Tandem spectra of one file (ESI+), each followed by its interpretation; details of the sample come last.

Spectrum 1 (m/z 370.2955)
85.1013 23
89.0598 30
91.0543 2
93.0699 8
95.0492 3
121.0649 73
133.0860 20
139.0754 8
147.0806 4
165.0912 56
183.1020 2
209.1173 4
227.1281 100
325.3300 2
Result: Likely formula C21H36O4 ([M+NH4]+, ion C21H40NO4+). Class: Phenol ethers. (p = 0.99). RT 644 s.
Chance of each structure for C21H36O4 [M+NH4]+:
- CCCCCCC(C)(C)c1ccc(OCCOCCOCCO)cc1: 0.29
- something else: 0.71

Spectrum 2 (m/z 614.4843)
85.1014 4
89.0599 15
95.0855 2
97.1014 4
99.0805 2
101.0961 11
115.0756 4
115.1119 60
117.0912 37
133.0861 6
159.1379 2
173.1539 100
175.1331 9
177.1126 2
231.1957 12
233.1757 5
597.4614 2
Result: Likely formula C31H64O10 ([M+NH4]+, ion C31H68NO10+). Class: Organooxygen compounds. (p = 0.97). RT 646 s.
Chance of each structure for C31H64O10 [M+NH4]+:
- CCCCOCC(C)OCC(C)OCC(C)OCC(C)OCC(C)OCC(C)OCC(C)OCC(C)OCC(C)O: 0.43
- CCCCOC(C)COC(C)COC(C)COC(C)COC(C)COC(C)COC(C)COC(C)COC(C)CO: 0.14
- something else: 0.43

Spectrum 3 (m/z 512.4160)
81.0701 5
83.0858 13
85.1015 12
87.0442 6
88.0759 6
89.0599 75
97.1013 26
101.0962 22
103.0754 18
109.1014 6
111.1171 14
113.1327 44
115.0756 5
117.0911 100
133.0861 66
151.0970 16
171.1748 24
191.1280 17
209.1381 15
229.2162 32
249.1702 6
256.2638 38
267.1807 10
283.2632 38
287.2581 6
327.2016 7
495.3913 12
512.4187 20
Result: The ion is C26H58NO8+. Class: Organooxygen compounds. (p = 1.00). RT 646 s.

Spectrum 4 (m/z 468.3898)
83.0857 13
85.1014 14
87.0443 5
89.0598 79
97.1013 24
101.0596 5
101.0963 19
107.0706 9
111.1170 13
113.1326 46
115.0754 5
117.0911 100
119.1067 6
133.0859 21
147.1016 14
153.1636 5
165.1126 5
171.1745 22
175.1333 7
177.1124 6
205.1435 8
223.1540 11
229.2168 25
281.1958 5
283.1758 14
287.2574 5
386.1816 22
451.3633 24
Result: Likely formula C24H50O7 ([M+NH4]+, ion C24H54NO7+). Class: Organooxygen compounds. (p = 0.95). RT 647 s.
Chance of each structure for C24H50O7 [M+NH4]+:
- CCCCCCCCOCC(C)OCC(C)OCC(C)OCC(C)OCCOCCO (in silico): 0.12
- Hexaethylene glycol monododecyl ether, CCCCCCCCCCCCOCCOCCOCCOCCOCCOCCO: 0.04
- something else: 0.84

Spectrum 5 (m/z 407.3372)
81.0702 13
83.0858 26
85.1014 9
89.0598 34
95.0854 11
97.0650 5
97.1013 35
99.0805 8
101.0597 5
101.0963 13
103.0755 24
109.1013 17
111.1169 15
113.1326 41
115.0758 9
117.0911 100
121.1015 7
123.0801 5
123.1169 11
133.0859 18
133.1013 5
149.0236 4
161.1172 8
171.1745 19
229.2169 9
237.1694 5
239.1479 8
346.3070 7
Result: Likely formula C22H46O6 ([M+H]+, ion C22H47O6+). Class: Organooxygen compounds. (p = 0.96). RT 650 s.

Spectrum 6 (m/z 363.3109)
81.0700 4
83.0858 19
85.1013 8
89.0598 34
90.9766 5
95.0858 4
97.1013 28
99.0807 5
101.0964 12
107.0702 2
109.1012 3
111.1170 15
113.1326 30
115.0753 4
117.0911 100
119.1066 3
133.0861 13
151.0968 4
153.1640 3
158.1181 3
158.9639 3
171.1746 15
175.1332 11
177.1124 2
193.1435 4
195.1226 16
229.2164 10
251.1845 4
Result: Likely formula C20H42O5 ([M+H]+, ion C20H43O5+). Class: Organooxygen compounds. (p = 0.99). RT 651 s.
Chance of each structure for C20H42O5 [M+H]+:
- CCCCCCCCOCC(C)OCC(C)OCC(C)OCC(C)O: 0.19
- 2-[2-[2-(2-octoxypropoxy)propoxy]propoxy]propan-1-ol, CCCCCCCCOC(C)COC(C)COC(C)COC(C)CO: 0.07
- CCCCC(CC)COCC(C)OCC(C)OCC(C)OCC(C)O: 0.06
- something else: 0.68

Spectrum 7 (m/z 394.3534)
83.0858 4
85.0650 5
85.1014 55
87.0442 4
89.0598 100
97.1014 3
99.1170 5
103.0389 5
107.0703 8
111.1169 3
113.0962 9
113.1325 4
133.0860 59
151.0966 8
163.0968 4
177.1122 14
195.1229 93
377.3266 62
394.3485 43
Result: Likely formula C21H44O5 ([M+NH4]+, ion C21H48NO5+). Class: Organooxygen compounds. (p = 0.99). RT 652 s.
Chance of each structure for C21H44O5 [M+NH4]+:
- 2-[2-[2-(2-tridecoxyethoxy)ethoxy]ethoxy]ethanol, CCCCCCCCCCCCCOCCOCCOCCOCCO: 0.39
- 2-[2-[2-[2-(11-methyldodecoxy)ethoxy]ethoxy]ethoxy]ethanol, CC(C)CCCCCCCCCCOCCOCCOCCOCCO: 0.11
- CCCCCCCCCC(C)CCOCCOCCOCCOCCO (in silico): 0.03
- something else: 0.47

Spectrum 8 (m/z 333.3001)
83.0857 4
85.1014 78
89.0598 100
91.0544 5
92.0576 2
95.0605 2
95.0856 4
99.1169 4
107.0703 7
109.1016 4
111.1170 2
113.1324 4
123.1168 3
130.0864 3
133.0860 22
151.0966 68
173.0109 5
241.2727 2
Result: The ion is C19H41O4+. Class: Organooxygen compounds. (p = 1.00). RT 653 s.

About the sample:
Source given for the study: environmental samples
Acquired on: Q Exactive
Material: aerosol filter extract
Data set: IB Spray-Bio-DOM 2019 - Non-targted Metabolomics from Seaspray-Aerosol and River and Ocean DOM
